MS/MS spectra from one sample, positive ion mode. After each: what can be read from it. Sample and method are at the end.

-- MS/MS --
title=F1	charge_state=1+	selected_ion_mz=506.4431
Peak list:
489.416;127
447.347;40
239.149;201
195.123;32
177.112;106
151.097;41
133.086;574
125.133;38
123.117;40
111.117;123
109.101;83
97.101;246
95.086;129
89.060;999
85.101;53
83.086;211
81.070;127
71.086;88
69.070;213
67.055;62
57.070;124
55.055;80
Likely formula C28H56O6 ([M+NH4]+, ion C28H60NO6+). Likely class: Organooxygen compounds. Confidence 0.96. RT 5.7 min.
Fragment ions: m/z 55.055 C4H7+ | m/z 57.070 C4H9+ | m/z 67.055 C5H7+ | m/z 69.070 C5H9+ | m/z 71.086 C5H11+ | m/z 81.070 C6H9+ | m/z 83.086 C6H11+ | m/z 85.101 C6H13+ | m/z 95.086 C7H11+ | m/z 97.101 C7H13+ | m/z 109.101 C8H13+ | m/z 111.117 C8H15+ | m/z 123.117 C9H15+ | m/z 151.097 C6H15O4+ | m/z 239.149 C10H23O6+ | m/z 489.416 C28H57O6+
Candidates for C28H56O6 [M+NH4]+, with the chance of each: 49% CCCCCCCCC=CCCCCCCCCOCCOCCOCCOCCOCCO | 51% not listed

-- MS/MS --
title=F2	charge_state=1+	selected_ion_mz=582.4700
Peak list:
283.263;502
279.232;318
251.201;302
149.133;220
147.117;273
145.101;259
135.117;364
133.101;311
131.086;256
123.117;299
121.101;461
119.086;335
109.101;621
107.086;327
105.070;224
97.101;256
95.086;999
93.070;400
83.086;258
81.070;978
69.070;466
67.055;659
Likely formula C34H60O6 ([M+NH4]+, ion C34H64NO6+). Confidence 0.98. RT 5.8 min.
Fragment ions: m/z 67.055 C5H7+ | m/z 69.070 C5H9+ | m/z 81.070 C6H9+ | m/z 83.086 C6H11+ | m/z 93.070 C7H9+ | m/z 95.086 C7H11+ | m/z 97.101 C7H13+ | m/z 105.070 C8H9+ | m/z 107.086 C8H11+ | m/z 109.101 C8H13+ | m/z 119.086 C9H11+ | m/z 123.117 C9H15+ | m/z 131.086 C10H11+ | m/z 135.117 C10H15+ | m/z 145.101 C11H13+ | m/z 147.117 C11H15+ | m/z 149.133 C11H17+ | m/z 251.201 C16H27O2+ | m/z 279.232 C18H31O2+ | m/z 283.263 C18H35O2+

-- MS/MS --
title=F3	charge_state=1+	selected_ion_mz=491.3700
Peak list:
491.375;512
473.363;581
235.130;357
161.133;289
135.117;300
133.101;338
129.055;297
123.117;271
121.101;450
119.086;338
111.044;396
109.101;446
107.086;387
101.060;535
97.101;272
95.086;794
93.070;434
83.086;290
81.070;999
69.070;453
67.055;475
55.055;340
The ion is C30H51O5+. Confidence 1.00. RT 5.8 min.
Fragment ions: m/z 55.055 C4H7+ | m/z 67.055 C5H7+ | m/z 69.070 C5H9+ | m/z 81.070 C6H9+ | m/z 83.086 C6H11+ | m/z 93.070 C7H9+ | m/z 95.086 C7H11+ | m/z 97.101 C7H13+ | m/z 101.060 C5H9O2+ | m/z 107.086 C8H11+ | m/z 109.101 C8H13+ | m/z 111.044 C6H7O2+ | m/z 119.086 C9H11+ | m/z 123.117 C9H15+ | m/z 129.055 C6H9O3+ | m/z 135.117 C10H15+ | m/z 161.133 C12H17+ | m/z 473.363 C30H49O4+ | m/z 491.375 C30H51O5+ (precursor)

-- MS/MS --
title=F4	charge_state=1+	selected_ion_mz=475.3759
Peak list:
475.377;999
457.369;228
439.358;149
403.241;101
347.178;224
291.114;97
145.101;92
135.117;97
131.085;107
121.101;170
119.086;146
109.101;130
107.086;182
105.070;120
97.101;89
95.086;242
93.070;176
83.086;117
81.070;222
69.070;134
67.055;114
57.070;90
The ion is C30H51O4+. Confidence 0.99. RT 6.0 min.
Fragment ions: m/z 57.070 C4H9+ | m/z 67.055 C5H7+ | m/z 69.070 C5H9+ | m/z 81.070 C6H9+ | m/z 83.086 C6H11+ | m/z 93.070 C7H9+ | m/z 95.086 C7H11+ | m/z 97.101 C7H13+ | m/z 105.070 C8H9+ | m/z 107.086 C8H11+ | m/z 109.101 C8H13+ | m/z 119.086 C9H11+ | m/z 131.085 C10H11+ | m/z 135.117 C10H15+ | m/z 145.101 C11H13+ | m/z 439.358 C30H47O2+ | m/z 457.369 C30H49O3+ | m/z 475.377 C30H51O4+ (precursor)

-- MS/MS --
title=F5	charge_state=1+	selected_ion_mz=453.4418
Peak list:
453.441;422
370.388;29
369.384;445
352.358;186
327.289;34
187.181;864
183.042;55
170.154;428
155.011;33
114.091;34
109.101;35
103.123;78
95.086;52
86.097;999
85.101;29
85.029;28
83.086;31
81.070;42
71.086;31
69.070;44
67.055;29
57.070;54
Likely formula C28H56N2O2 ([M+H]+, ion C28H57N2O2+). Likely class: Fatty Acyls. Confidence 1.00. RT 6.0 min.
Fragment ions: m/z 57.070 C4H9+ | m/z 69.070 C5H9+ | m/z 81.070 C6H9+ | m/z 86.097 C5H12N+ | m/z 95.086 C7H11+ | m/z 103.123 C5H15N2+ | m/z 170.154 C10H20NO+ | m/z 187.181 C10H23N2O+ | m/z 352.358 C23H46NO+ | m/z 369.384 C23H49N2O+ | m/z 453.441 C28H57N2O2+ (precursor)

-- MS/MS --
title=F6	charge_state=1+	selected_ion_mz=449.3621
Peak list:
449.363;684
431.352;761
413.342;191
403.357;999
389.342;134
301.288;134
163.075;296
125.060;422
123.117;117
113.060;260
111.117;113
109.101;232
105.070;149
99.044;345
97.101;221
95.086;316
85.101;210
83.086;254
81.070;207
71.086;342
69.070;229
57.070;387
The ion is C28H49O4+. Confidence 0.94. RT 6.0 min.
Fragment ions: m/z 57.070 C4H9+ | m/z 69.070 C5H9+ | m/z 71.086 C5H11+ | m/z 81.070 C6H9+ | m/z 83.086 C6H11+ | m/z 85.101 C6H13+ | m/z 95.086 C7H11+ | m/z 97.101 C7H13+ | m/z 99.044 C5H7O2+ | m/z 105.070 C8H9+ | m/z 109.101 C8H13+ | m/z 111.117 C8H15+ | m/z 113.060 C6H9O2+ | m/z 123.117 C9H15+ | m/z 125.060 C7H9O2+ | m/z 163.075 C10H11O2+ | m/z 301.288 C22H37+ | m/z 389.342 C26H45O2+ | m/z 403.357 C27H47O2+ | m/z 413.342 C28H45O2+ | m/z 431.352 C28H47O3+ | m/z 449.363 C28H49O4+ (precursor)

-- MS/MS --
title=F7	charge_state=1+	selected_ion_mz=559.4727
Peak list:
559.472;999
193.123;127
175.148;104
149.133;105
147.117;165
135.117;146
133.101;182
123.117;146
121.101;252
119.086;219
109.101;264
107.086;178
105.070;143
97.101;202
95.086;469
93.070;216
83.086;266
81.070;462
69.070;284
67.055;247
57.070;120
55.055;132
Ion formula probably C36H63O4+. This ion alone may not settle the call. Confidence 0.75. RT 6.2 min.
Fragment ions: m/z 55.055 C4H7+ | m/z 57.070 C4H9+ | m/z 67.055 C5H7+ | m/z 69.070 C5H9+ | m/z 81.070 C6H9+ | m/z 83.086 C6H11+ | m/z 93.070 C7H9+ | m/z 95.086 C7H11+ | m/z 97.101 C7H13+ | m/z 105.070 C8H9+ | m/z 107.086 C8H11+ | m/z 109.101 C8H13+ | m/z 119.086 C9H11+ | m/z 123.117 C9H15+ | m/z 135.117 C10H15+ | m/z 147.117 C11H15+ | m/z 149.133 C11H17+ | m/z 175.148 C13H19+ | m/z 193.123 C12H17O2+ | m/z 559.472 C36H63O4+ (precursor)

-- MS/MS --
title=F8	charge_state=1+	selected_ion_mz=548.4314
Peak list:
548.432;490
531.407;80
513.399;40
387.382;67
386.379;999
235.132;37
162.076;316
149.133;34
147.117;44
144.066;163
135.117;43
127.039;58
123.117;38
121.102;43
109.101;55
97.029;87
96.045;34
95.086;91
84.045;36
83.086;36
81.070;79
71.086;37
Ion formula probably C33H58NO5+. Confidence 0.78. RT 6.3 min.
Fragment ions: m/z 81.070 C6H9+ | m/z 95.086 C7H11+ | m/z 97.029 C5H5O2+ | m/z 109.101 C8H13+ | m/z 127.039 C6H7O3+ | m/z 135.117 C10H15+ | m/z 144.066 C6H10NO3+ | m/z 147.117 C11H15+ | m/z 162.076 C6H12NO4+ | m/z 386.379 C27H48N+ | m/z 531.407 C33H55O5+ | m/z 548.432 C33H58NO5+ (precursor)

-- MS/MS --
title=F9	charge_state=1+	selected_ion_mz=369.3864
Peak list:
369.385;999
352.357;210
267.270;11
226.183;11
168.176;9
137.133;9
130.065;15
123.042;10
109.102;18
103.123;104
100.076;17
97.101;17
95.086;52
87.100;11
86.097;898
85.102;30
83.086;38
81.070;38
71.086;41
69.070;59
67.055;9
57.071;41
Likely formula C23H48N2O ([M+H]+, ion C23H49N2O+). Likely class: Fatty Acyls. Confidence 0.99. RT 6.3 min.
Fragment ions: m/z 57.071 C4H9+ | m/z 69.070 C5H9+ | m/z 71.086 C5H11+ | m/z 81.070 C6H9+ | m/z 83.086 C6H11+ | m/z 86.097 C5H12N+ | m/z 95.086 C7H11+ | m/z 103.123 C5H15N2+ | m/z 352.357 C23H46NO+ | m/z 369.385 C23H49N2O+ (precursor)
Candidates for C23H48N2O [M+H]+, with the chance of each: 12% N-(5-aminopentyl)octadecanamide, CCCCCCCCCCCCCCCCCC(=O)NCCCCCN (in silico) | 88% not listed

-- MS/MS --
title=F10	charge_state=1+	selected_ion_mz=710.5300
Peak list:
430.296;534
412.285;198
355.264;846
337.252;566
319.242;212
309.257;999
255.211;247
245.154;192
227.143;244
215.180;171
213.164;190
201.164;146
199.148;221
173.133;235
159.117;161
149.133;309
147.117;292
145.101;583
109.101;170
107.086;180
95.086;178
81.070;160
Likely formula C44H71NO6 ([M+H]+, ion C44H72NO6+). Likely class: Steroids and steroid derivatives. Confidence 0.93. RT 6.4 min.
Fragment ions: m/z 81.070 C6H9+ | m/z 95.086 C7H11+ | m/z 107.086 C8H11+ | m/z 109.101 C8H13+ | m/z 145.101 C11H13+ | m/z 147.117 C11H15+ | m/z 149.133 C11H17+ | m/z 159.117 C12H15+ | m/z 173.133 C13H17+ | m/z 199.148 C15H19+ | m/z 201.164 C15H21+ | m/z 213.164 C16H21+ | m/z 215.180 C16H23+ | m/z 227.143 C16H19O+ | m/z 245.154 C16H21O2+ | m/z 255.211 C19H27+ | m/z 309.257 C23H33+ | m/z 319.242 C24H31+ | m/z 337.252 C24H33O+ | m/z 355.264 C24H35O2+ | m/z 412.285 C26H38NO3+ | m/z 430.296 C26H40NO4+
Candidates for C44H71NO6 [M+H]+, with the chance of each: 20% CCCCCC=CCC=CCCCCCCCC(=O)OC1CCC2(C)C(CCC3C2CC(=O)C2(C)C(C(C)CCC(=O)NCC(=O)O)CCC32)C1 (in silico) | 80% not listed

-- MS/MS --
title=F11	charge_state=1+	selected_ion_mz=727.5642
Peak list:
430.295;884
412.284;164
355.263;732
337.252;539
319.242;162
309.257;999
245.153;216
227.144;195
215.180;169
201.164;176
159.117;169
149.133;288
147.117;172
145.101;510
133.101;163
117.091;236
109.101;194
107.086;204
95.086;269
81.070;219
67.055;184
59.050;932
Likely formula C44H71NO6 ([M+NH4]+, ion C44H75N2O6+). Confidence 0.95. RT 6.4 min.
Fragment ions: m/z 59.050 C3H7O+ | m/z 67.055 C5H7+ | m/z 81.070 C6H9+ | m/z 95.086 C7H11+ | m/z 107.086 C8H11+ | m/z 109.101 C8H13+ | m/z 117.091 C6H13O2+ | m/z 145.101 C11H13+ | m/z 147.117 C11H15+ | m/z 149.133 C11H17+ | m/z 159.117 C12H15+ | m/z 201.164 C15H21+ | m/z 215.180 C16H23+ | m/z 227.144 C16H19O+ | m/z 245.153 C16H21O2+ | m/z 309.257 C23H33+ | m/z 319.242 C24H31+ | m/z 337.252 C24H33O+ | m/z 355.263 C24H35O2+ | m/z 412.284 C26H38NO3+ | m/z 430.295 C26H40NO4+

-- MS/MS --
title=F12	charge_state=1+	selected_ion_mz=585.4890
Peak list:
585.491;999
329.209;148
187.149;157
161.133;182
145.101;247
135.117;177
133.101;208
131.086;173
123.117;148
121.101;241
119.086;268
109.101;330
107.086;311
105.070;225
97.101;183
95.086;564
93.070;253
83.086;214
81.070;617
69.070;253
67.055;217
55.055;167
The ion is C38H65O4+. Confidence 0.96. RT 6.5 min.
Fragment ions: m/z 55.055 C4H7+ | m/z 67.055 C5H7+ | m/z 69.070 C5H9+ | m/z 81.070 C6H9+ | m/z 83.086 C6H11+ | m/z 93.070 C7H9+ | m/z 95.086 C7H11+ | m/z 97.101 C7H13+ | m/z 105.070 C8H9+ | m/z 107.086 C8H11+ | m/z 109.101 C8H13+ | m/z 119.086 C9H11+ | m/z 123.117 C9H15+ | m/z 131.086 C10H11+ | m/z 135.117 C10H15+ | m/z 145.101 C11H13+ | m/z 161.133 C12H17+ | m/z 187.149 C14H19+ | m/z 585.491 C38H65O4+ (precursor)

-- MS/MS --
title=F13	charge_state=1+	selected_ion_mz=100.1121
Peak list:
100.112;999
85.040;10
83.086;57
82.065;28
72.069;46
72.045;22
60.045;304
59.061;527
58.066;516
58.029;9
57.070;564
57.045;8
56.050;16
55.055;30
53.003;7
Likely formula C6H13N ([M+H]+, ion C6H14N+). Confidence 0.95. RT 6.6 min.
Fragment ions: m/z 55.055 C4H7+ | m/z 57.070 C4H9+ | m/z 58.066 C3H8N+ | m/z 83.086 C6H11+ | m/z 100.112 C6H14N+ (precursor)

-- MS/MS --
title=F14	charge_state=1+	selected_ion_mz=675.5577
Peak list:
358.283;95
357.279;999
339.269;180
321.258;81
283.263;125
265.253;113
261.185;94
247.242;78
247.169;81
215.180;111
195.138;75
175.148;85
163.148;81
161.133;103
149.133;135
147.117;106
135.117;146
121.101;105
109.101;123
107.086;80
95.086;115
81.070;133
The ion is C42H75O6+. Likely class: Steroids and steroid derivatives. Confidence 0.90. RT 6.6 min.
Fragment ions: m/z 81.070 C6H9+ | m/z 95.086 C7H11+ | m/z 107.086 C8H11+ | m/z 109.101 C8H13+ | m/z 135.117 C10H15+ | m/z 147.117 C11H15+ | m/z 149.133 C11H17+ | m/z 161.133 C12H17+ | m/z 163.148 C12H19+ | m/z 175.148 C13H19+ | m/z 195.138 C12H19O2+ | m/z 215.180 C16H23+ | m/z 247.169 C16H23O2+ | m/z 247.242 C18H31+ | m/z 261.185 C17H25O2+ | m/z 265.253 C18H33O+ | m/z 283.263 C18H35O2+ | m/z 321.258 C24H33+ | m/z 339.269 C24H35O+ | m/z 357.279 C24H37O2+

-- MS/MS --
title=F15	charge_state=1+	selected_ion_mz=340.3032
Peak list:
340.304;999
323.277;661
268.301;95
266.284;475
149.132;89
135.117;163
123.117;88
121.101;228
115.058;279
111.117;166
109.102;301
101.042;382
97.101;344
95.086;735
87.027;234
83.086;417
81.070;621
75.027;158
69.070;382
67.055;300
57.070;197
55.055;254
Ion formula probably C21H42NS+. Confidence 0.70. RT 6.7 min.
Fragment ions: m/z 55.055 C4H7+ | m/z 57.070 C4H9+ | m/z 67.055 C5H7+ | m/z 69.070 C5H9+ | m/z 75.027 C3H7S+ | m/z 81.070 C6H9+ | m/z 83.086 C6H11+ | m/z 87.027 C4H7S+ | m/z 95.086 C7H11+ | m/z 97.101 C7H13+ | m/z 101.042 C5H9S+ | m/z 109.102 C8H13+ | m/z 111.117 C8H15+ | m/z 115.058 C6H11S+ | m/z 123.117 C9H15+ | m/z 135.117 C10H15+ | m/z 149.132 C11H17+ | m/z 266.284 C18H36N+ | m/z 268.301 C18H38N+ | m/z 323.277 C21H39S+ | m/z 340.304 C21H42NS+ (precursor)

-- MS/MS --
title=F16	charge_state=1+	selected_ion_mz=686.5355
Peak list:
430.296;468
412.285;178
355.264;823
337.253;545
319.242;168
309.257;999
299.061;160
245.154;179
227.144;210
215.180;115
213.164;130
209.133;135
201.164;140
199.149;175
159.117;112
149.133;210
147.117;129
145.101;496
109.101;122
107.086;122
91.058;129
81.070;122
Likely formula C42H71NO6 ([M+H]+, ion C42H72NO6+). Likely class: Steroids and steroid derivatives. Confidence 0.93. RT 6.9 min.
Fragment ions: m/z 81.070 C6H9+ | m/z 107.086 C8H11+ | m/z 109.101 C8H13+ | m/z 145.101 C11H13+ | m/z 147.117 C11H15+ | m/z 149.133 C11H17+ | m/z 159.117 C12H15+ | m/z 199.149 C15H19+ | m/z 201.164 C15H21+ | m/z 209.133 C16H17+ | m/z 213.164 C16H21+ | m/z 215.180 C16H23+ | m/z 227.144 C16H19O+ | m/z 245.154 C16H21O2+ | m/z 309.257 C23H33+ | m/z 319.242 C24H31+ | m/z 337.253 C24H33O+ | m/z 355.264 C24H35O2+ | m/z 412.285 C26H38NO3+ | m/z 430.296 C26H40NO4+
Candidates for C42H71NO6 [M+H]+, with the chance of each: 18% CCCCCCCCCCCCCCCC(=O)OC1CCC2(C)C(CCC3C2CC(=O)C2(C)C(C(C)CCC(=O)NCC(=O)O)CCC32)C1 (in silico) | 82% not listed

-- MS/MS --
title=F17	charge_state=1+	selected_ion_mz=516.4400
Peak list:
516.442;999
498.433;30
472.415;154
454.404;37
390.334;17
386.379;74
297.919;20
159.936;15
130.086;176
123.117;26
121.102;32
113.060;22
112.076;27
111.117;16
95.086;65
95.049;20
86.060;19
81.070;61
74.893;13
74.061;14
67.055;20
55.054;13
Ion formula probably C33H58NO3+. Confidence 0.59. RT 7.0 min.
Fragment ions: m/z 55.054 C4H7+ | m/z 67.055 C5H7+ | m/z 74.061 C3H8NO+ | m/z 81.070 C6H9+ | m/z 86.060 C4H8NO+ | m/z 95.049 C6H7O+ | m/z 95.086 C7H11+ | m/z 111.117 C8H15+ | m/z 112.076 C6H10NO+ | m/z 113.060 C6H9O2+ | m/z 123.117 C9H15+ | m/z 130.086 C6H12NO2+ | m/z 386.379 C27H48N+ | m/z 454.404 C31H52NO+ | m/z 472.415 C31H54NO2+ | m/z 498.433 C33H56NO2+ | m/z 516.442 C33H58NO3+ (precursor)

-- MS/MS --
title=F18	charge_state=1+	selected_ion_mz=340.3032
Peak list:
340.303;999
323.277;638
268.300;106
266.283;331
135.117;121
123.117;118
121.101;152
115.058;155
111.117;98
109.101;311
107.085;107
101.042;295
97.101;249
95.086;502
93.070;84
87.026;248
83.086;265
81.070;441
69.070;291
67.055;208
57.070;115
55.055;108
Ion formula probably C21H42NS+. Confidence 0.70. RT 7.0 min.
Fragment ions: m/z 55.055 C4H7+ | m/z 57.070 C4H9+ | m/z 67.055 C5H7+ | m/z 69.070 C5H9+ | m/z 81.070 C6H9+ | m/z 83.086 C6H11+ | m/z 87.026 C4H7S+ | m/z 93.070 C7H9+ | m/z 95.086 C7H11+ | m/z 97.101 C7H13+ | m/z 101.042 C5H9S+ | m/z 107.085 C8H11+ | m/z 109.101 C8H13+ | m/z 111.117 C8H15+ | m/z 115.058 C6H11S+ | m/z 123.117 C9H15+ | m/z 135.117 C10H15+ | m/z 266.283 C18H36N+ | m/z 268.300 C18H38N+ | m/z 323.277 C21H39S+ | m/z 340.303 C21H42NS+ (precursor)

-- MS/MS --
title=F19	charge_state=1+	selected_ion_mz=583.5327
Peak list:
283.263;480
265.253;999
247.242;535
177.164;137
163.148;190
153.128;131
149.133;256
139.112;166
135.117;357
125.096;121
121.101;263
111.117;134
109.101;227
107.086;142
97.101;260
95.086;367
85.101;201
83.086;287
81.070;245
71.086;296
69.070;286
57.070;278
Likely formula C36H70O5 ([M+H]+, ion C36H71O5+). Likely class: Fatty Acyls. Confidence 0.92. RT 7.2 min.
Fragment ions: m/z 57.070 C4H9+ | m/z 69.070 C5H9+ | m/z 71.086 C5H11+ | m/z 81.070 C6H9+ | m/z 83.086 C6H11+ | m/z 85.101 C6H13+ | m/z 95.086 C7H11+ | m/z 97.101 C7H13+ | m/z 107.086 C8H11+ | m/z 109.101 C8H13+ | m/z 111.117 C8H15+ | m/z 125.096 C8H13O+ | m/z 135.117 C10H15+ | m/z 139.112 C9H15O+ | m/z 149.133 C11H17+ | m/z 153.128 C10H17O+ | m/z 163.148 C12H19+ | m/z 177.164 C13H21+ | m/z 247.242 C18H31+ | m/z 265.253 C18H33O+ | m/z 283.263 C18H35O2+
Candidates for C36H70O5 [M+H]+, with the chance of each: 16% 12-(12-hydroxyoctadecanoyloxy)octadecanoic acid, CCCCCCC(O)CCCCCCCCCCC(=O)OC(CCCCCC)CCCCCCCCCCC(=O)O | 5% 12-(7-hydroxyoctadecanoyloxy)octadecanoic acid, CCCCCCCCCCCC(O)CCCCCC(=O)OC(CCCCCC)CCCCCCCCCCC(=O)O | 3% 8-hydroxyoctadecanoyl 8-hydroxyoctadecanoate, CCCCCCCCCCC(O)CCCCCCC(=O)OC(=O)CCCCCCC(O)CCCCCCCCCC | 76% not listed

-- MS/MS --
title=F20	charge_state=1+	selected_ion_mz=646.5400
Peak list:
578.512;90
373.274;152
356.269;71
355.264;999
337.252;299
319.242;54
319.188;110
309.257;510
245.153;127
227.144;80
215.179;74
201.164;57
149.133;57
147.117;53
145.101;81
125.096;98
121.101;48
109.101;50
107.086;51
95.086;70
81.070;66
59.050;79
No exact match. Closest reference: *OC1CCC2(C)C(CCC3C2CC(=O)C2(C)C(C(C)CCC(=O)O)CCC32)C1 with * = one 18:1 acyl chain ([M+NH4]+ 672.5562), shifted by -26.0157 (-C2H2). So [M+NH4]+ of C40H68O5. Probably C2H2 fewer; the site is not known. Treat the relationship as a lead only. RT 7.3 min.
Fragment ions: m/z 81.070 C6H9+ | m/z 95.086 C7H11+ | m/z 107.086 C8H11+ | m/z 109.101 C8H13+ | m/z 125.096 C8H13O+ | m/z 145.101 C11H13+ | m/z 147.117 C11H15+ | m/z 149.133 C11H17+ | m/z 201.164 C15H21+ | m/z 215.179 C16H23+ | m/z 227.144 C16H19O+ | m/z 245.153 C16H21O2+ | m/z 309.257 C23H33+ | m/z 319.242 C24H31+ | m/z 337.252 C24H33O+ | m/z 355.264 C24H35O2+ | m/z 373.274 C24H37O3+

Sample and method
MS platform: Q Exactive
Method: C18 positive ESI, Q Exactive
Run type: blank
Dataset: Amerindians UrbanizationGradient
Keywords: feces, urine, skin, urban
